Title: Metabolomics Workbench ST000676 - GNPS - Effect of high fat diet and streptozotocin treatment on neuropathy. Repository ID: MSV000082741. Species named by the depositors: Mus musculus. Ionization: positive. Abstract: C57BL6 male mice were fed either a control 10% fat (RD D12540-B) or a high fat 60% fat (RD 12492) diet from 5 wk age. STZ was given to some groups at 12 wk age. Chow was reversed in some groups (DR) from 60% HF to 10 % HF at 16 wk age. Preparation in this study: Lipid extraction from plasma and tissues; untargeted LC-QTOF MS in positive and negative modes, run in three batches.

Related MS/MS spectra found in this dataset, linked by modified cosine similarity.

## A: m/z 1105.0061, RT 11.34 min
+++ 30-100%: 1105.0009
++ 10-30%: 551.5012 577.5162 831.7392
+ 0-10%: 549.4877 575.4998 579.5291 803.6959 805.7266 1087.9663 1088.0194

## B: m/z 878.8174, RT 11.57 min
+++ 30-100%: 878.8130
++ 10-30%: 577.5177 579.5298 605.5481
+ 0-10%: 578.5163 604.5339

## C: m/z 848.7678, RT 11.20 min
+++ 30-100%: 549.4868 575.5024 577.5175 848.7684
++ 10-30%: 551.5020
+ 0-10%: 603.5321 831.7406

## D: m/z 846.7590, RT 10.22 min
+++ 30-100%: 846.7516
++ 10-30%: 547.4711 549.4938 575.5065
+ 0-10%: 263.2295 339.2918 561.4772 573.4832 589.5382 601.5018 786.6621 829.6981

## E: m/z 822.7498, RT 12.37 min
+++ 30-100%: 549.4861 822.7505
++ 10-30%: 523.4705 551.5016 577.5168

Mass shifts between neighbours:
C to B: +30.0496, +C2H6
E to C: +26.0179, +C2H2
C to A: +256.2383, +C16H32O2
D to C: +2.0088, +H2

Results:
B: [M+NH4]+ of TG 52:1, C55H104O6 (rule-based lipid annotation).
C: Lipid: TG 50:2 (C53H98O6, [M+NH4]+).
E: Level 3: TG 48:1 | C51H96O6 | [M+NH4]+.
A: [M+NH4]+ of C69H130O8. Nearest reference: *OCCCCCCCCCCCCCCCC(=O)OCC(CO*)O* with * = 3 chains, 50:1 in total; the fit is partial.
D: Ion C53H100NO6+, likely [M+NH4]+ of C53H96O6; structure open. Likely class: Glycerolipids. Confidence 0.95.
